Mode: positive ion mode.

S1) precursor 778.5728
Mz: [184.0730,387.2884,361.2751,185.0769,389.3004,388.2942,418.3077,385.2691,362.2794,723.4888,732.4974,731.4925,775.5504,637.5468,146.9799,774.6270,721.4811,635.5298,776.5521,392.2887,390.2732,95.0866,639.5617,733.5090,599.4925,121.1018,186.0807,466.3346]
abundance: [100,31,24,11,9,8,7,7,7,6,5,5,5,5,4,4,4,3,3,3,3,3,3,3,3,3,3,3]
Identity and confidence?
Likely formula C45H80NO7P ([M+H]+, ion C45H81NO7P+). Likely class: Glycerophospholipids. RT = 636 s.
Peak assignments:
  184.0730 C5H15NO4P+
  361.2751 C26H35N+•
  385.2691 C18H42O6P+
  387.2884 C25H39O3+

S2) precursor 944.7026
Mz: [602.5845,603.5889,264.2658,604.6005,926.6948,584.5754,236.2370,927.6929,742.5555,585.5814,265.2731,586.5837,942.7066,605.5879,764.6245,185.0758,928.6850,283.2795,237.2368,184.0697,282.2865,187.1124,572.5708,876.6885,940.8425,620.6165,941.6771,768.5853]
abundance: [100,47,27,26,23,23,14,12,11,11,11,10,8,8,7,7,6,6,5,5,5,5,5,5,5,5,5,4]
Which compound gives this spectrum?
Likely formula C52H97NO13 ([M+H]+, ion C52H98NO13+). Likely class: Sphingolipids. RT = 637 s.
Peak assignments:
  236.2370 C16H30N+
  584.5754 C40H74NO+
  602.5845 C40H76NO2+
  604.6005 C40H78NO2+
  742.5555 C42H78O10+•

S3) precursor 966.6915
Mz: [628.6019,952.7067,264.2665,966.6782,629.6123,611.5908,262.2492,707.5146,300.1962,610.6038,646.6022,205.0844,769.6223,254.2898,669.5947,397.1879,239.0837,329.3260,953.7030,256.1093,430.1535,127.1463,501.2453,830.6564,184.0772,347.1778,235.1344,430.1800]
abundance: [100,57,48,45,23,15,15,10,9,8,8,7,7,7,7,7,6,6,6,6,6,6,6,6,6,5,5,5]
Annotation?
No annotation. RT = 638 s

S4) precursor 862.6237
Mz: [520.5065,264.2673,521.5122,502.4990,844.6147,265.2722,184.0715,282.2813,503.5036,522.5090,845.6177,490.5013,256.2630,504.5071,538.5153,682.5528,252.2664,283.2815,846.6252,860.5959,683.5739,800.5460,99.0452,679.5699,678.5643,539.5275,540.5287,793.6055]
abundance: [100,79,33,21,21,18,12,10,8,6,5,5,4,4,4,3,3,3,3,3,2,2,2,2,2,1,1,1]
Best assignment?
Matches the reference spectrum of Hex2Cer 18:1;O2/16:0: C46H87NO13, ion [M+H]+. RT = 640 s.
Peak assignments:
  256.2630 C16H34NO+
  264.2673 C18H34N+
  520.5065 C34H66NO2+

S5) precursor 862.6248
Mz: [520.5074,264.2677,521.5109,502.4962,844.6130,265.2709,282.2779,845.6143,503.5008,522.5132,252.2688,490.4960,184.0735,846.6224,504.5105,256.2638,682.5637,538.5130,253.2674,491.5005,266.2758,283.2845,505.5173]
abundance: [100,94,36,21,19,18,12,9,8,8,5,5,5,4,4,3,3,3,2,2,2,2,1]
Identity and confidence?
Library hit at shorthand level: Hex2Cer 18:1;O2/16:0 | C46H87NO13 | [M+H]+. Double-bond positions are not determined. (dihexosylceramide). RT = 643 s.
Peak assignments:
  264.2677 C18H34N+
  282.2779 C18H36NO+
  490.4960 C33H64NO+
  502.4962 C34H64NO+
  504.5105 C34H66NO+
  520.5074 C34H66NO2+
  844.6130 C46H86NO12+

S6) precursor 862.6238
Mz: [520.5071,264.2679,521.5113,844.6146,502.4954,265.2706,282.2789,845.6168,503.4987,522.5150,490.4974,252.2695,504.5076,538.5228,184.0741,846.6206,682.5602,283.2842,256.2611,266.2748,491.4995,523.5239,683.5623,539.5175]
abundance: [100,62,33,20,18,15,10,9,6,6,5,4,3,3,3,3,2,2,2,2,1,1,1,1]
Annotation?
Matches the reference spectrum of Hex2Cer 18:1;O2/16:0: C46H87NO13, ion [M+H]+. Compound class: dihexosylceramide. RT = 644 s.
Peak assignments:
  264.2679 C18H34N+
  282.2789 C18H36NO+
  490.4974 C33H64NO+
  502.4954 C34H64NO+
  520.5071 C34H66NO2+
  682.5602 C40H76NO7+

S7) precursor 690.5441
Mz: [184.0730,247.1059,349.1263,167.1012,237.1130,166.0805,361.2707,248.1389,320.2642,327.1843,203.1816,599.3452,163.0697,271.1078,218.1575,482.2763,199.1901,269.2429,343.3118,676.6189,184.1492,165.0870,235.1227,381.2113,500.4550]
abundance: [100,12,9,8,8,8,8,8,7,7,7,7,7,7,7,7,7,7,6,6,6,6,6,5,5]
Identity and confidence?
Lipid: PC O-30:1 (C38H76NO7P, [M+H]+). RT = 649 s.
Peak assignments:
  184.0730 C5H15NO4P+
  271.1078 C13H20O4P+

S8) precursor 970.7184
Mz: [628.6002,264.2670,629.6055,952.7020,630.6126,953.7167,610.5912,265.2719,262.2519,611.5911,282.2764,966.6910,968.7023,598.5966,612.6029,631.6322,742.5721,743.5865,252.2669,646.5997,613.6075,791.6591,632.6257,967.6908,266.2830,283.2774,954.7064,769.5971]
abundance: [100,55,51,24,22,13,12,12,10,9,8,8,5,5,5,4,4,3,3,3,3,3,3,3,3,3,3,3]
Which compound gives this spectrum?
Likely formula C54H99NO13 ([M+H]+, ion C54H100NO13+). Likely class: Sphingolipids. RT = 661 s.
Peak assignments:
  262.2519 C18H32N+
  264.2670 C18H34N+
  610.5912 C42H76NO+
  628.6002 C42H78NO2+
  629.6055 C39H81O5+
  952.7020 C54H98NO12+

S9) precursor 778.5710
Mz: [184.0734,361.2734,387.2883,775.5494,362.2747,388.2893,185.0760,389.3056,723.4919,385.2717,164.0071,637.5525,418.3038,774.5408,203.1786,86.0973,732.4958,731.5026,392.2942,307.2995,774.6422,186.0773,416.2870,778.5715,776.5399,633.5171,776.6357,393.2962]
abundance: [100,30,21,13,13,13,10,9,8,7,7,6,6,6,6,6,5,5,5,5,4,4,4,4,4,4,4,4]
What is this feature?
Ion formula C45H81NO7P+; adduct and structure open. Likely class: Glycerophospholipids. RT = 668 s.
Peak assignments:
  184.0734 C5H15NO4P+
  203.1786 C15H23+
  361.2734 C23H37O3+
  385.2717 C25H37O3+
  387.2883 C25H39O3+
  392.2942 C27H38NO+
  637.5525 C43H73O3+
  778.5715 C45H81NO7P+ (precursor)

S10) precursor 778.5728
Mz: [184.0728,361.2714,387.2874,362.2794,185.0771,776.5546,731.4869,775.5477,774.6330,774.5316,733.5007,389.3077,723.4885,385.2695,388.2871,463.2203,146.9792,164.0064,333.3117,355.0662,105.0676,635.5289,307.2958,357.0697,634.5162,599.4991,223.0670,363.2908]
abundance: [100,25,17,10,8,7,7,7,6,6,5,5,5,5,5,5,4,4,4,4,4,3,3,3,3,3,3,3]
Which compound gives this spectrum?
Likely formula C45H80NO7P ([M+H]+, ion C45H81NO7P+). Likely class: Glycerophospholipids. RT = 670 s.
Peak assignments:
  184.0728 C5H15NO4P+
  361.2714 C23H37O3+
  362.2794 C19H41NO3P+
  385.2695 C18H42O6P+
  387.2874 C25H39O3+

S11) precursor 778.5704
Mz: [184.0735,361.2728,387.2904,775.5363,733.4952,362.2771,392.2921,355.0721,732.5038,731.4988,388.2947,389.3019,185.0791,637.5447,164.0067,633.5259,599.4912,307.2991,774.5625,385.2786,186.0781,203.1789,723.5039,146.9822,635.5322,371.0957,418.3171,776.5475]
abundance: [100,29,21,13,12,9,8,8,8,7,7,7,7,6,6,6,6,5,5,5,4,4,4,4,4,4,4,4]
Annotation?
Ion formula C45H81NO7P+; adduct and structure open. Likely class: Glycerophospholipids. RT = 671 s.
Peak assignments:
  184.0735 C5H15NO4P+
  203.1789 C15H23+
  307.2991 C21H39O+
  361.2728 C23H37O3+
  387.2904 C28H37N+•
  392.2921 C20H43NO4P+

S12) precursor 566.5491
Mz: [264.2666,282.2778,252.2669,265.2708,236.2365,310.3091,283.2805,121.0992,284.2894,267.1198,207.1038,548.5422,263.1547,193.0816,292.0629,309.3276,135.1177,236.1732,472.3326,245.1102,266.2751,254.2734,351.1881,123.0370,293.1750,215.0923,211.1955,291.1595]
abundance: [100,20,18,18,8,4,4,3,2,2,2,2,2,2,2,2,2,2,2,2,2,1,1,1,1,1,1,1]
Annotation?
ceramide; Cer 18:1;O2/18:0; C36H71NO3; [M+H]+. Double-bond positions are not determined. RT = 674 s.
Peak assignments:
  236.2365 C16H30N+
  252.2669 C17H34N+
  282.2778 C18H36NO+
  310.3091 C20H40NO+

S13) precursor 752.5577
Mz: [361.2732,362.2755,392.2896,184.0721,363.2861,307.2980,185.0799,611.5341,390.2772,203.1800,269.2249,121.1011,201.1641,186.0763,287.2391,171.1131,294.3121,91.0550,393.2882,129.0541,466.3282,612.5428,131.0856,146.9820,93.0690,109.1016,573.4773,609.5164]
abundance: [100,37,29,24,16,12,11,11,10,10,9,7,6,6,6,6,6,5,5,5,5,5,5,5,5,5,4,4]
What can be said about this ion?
Ion formula C43H79NO7P+; adduct and structure open. Likely class: Glycerophospholipids. RT = 689 s.
Peak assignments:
  93.0690 C7H9+
  109.1016 C8H13+
  121.1011 C9H13+
  129.0541 C6H9O3+
  131.0856 C10H11+
  184.0721 C5H15NO4P+
  185.0799 C9H13O4+
  269.2249 C20H29+
  307.2980 C21H39O+
  361.2732 C23H37O3+
  390.2772 C27H36NO+
  392.2896 C24H40O4+•
  466.3282 C23H49NO6P+

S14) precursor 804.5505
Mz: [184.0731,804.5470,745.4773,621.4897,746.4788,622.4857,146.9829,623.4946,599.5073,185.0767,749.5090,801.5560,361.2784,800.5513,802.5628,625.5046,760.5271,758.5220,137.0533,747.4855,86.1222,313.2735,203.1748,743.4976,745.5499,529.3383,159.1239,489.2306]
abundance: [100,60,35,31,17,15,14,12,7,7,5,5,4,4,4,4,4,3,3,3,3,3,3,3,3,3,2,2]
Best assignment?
Ion formula C44H80NNaO8P+; adduct and structure open. RT = 694 s.
Peak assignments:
  146.9829 C4H4O4P+
  745.4773 C41H71NaO8P+
  749.5090 C43H74O8P+
  804.5470 C44H80NNaO8P+ (precursor)

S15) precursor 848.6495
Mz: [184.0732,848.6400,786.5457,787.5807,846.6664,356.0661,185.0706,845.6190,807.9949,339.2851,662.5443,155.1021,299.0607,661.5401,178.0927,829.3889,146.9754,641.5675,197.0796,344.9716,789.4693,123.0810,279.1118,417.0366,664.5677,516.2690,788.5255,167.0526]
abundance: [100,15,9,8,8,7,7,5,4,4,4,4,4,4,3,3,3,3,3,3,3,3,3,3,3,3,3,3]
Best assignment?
ether phosphatidylcholine; PC O-42:6; C50H90NO7P; [M+H]+. Sum composition; the individual chains are not resolved. RT = 699 s.
Peak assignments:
  184.0732 C5H15NO4P+
  848.6400 C50H91NO7P+ (precursor)

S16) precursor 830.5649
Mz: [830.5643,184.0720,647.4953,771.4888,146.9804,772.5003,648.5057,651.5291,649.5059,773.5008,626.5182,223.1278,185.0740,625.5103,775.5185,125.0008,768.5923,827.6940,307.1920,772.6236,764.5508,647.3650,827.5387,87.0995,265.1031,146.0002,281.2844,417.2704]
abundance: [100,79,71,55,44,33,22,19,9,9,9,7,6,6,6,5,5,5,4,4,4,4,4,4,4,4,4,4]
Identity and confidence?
Ion formula C46H82NNaO8P+; adduct and structure open. Likely class: Glycerophospholipids. RT = 702 s.
Peak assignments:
  146.0002 C4H5NO3P+
  146.9804 C2H5NaO4P+
  265.1031 C12H18NaO5+
  647.3650 C34H57NaO8P+
  647.4953 C34H73NaO7P+
  648.5057 C37H72NNaO4P+
  771.4888 C43H73NaO8P+
  772.5003 C43H74NaO8P+•

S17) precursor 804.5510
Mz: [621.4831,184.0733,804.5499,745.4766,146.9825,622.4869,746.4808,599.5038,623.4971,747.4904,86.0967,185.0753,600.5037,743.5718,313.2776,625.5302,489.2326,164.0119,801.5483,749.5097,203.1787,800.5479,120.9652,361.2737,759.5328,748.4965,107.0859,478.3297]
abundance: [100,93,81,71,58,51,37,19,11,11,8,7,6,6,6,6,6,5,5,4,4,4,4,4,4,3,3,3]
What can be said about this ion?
Ion formula C44H80NNaO8P+; adduct and structure open. Likely class: Glycerophospholipids. RT = 726 s.
Peak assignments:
  86.0967 C5H12N+
  203.1787 C15H23+
  599.5038 C42H65NO+•
  745.4766 C41H71NaO8P+
  746.4808 C41H72NaO8P+•
  747.4904 C41H73NaO8P+
  749.5097 C43H74O8P+
  804.5499 C44H80NNaO8P+ (precursor)

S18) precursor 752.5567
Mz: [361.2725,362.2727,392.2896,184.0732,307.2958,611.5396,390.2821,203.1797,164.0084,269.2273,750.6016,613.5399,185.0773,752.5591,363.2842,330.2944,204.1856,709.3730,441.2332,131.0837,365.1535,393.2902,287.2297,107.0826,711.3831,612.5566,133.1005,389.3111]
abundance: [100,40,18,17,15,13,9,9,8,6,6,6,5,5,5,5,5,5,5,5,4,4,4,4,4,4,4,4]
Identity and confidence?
Ion formula C43H79NO7P+; adduct and structure open. Likely class: Glycerophospholipids. RT = 748 s.
Peak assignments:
  184.0732 C5H15NO4P+
  361.2725 C23H37O3+
  392.2896 C24H40O4+•
  752.5591 C43H79NO7P+ (precursor)

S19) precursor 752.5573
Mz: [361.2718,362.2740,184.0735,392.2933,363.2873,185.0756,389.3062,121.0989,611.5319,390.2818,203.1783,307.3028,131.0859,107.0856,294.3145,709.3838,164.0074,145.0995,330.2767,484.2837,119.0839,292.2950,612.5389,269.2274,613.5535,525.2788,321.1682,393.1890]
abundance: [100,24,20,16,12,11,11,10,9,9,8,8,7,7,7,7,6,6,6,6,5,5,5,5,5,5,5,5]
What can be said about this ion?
Ion formula C43H79NO7P+; adduct and structure open. Likely class: Glycerophospholipids. RT = 751 s.
Peak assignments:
  107.0856 C8H11+
  131.0859 C10H11+
  184.0735 C5H15NO4P+
  203.1783 C15H23+
  294.3145 C20H40N+
  361.2718 C23H37O3+
  363.2873 C23H39O3+
  389.3062 C28H39N+•
  392.2933 C27H38NO+
  613.5535 C41H73O3+

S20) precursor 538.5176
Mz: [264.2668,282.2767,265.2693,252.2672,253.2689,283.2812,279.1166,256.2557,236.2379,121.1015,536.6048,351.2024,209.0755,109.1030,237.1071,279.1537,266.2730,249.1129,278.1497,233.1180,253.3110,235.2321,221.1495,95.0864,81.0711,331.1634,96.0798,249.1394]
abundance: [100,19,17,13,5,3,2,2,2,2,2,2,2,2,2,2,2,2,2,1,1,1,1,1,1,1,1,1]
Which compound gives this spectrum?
Cer 18:1;O2/16:0, C34H67NO3, [M+H]+; ceramide by its class-specific fragments. RT = 758 s.
Peak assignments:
  252.2672 C17H34N+
  264.2668 C18H34N+

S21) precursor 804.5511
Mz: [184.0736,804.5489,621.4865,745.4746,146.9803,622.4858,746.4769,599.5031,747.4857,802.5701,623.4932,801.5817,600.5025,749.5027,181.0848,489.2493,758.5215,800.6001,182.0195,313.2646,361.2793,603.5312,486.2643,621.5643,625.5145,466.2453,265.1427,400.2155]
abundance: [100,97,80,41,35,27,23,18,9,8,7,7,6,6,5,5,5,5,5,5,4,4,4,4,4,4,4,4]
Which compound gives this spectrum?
Ion formula C44H80NNaO8P+; adduct and structure open. Likely class: Glycerophospholipids. RT = 760 s.
Peak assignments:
  146.9803 C2H5NaO4P+
  181.0848 C10H13O3+
  621.4865 C41H65O4+
  745.4746 C41H71NaO8P+
  804.5489 C44H80NNaO8P+ (precursor)

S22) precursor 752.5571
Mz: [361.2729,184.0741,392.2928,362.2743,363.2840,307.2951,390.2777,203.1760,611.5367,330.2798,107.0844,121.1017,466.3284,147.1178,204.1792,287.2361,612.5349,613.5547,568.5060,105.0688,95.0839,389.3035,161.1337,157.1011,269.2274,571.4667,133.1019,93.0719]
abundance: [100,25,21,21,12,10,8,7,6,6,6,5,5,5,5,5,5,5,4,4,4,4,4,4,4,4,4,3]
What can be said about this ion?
Ion formula C43H79NO7P+; adduct and structure open. Likely class: Glycerophospholipids. RT = 785 s.
Peak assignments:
  105.0688 C8H9+
  107.0844 C8H11+
  121.1017 C9H13+
  184.0741 C12H10NO+
  287.2361 C20H31O+
  361.2729 C23H37O3+
  390.2777 C27H36NO+
  392.2928 C27H38NO+
  466.3284 C23H49NO6P+
  568.5060 C38H66NO2+
  611.5367 C41H71O3+
  613.5547 C41H73O3+

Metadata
Source: Homo sapiens
MS platform: maXis
Preparation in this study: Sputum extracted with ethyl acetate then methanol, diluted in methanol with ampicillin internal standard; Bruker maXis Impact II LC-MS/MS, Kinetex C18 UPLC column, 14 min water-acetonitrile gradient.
Material: sputum
Extract: ethyl acetate and methanol
Method: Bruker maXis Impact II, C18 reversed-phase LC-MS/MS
Clinical group: cystic fibrosis
Title: Longitudinal CF Sputum Samples
Tags: Cystic Fibrosis
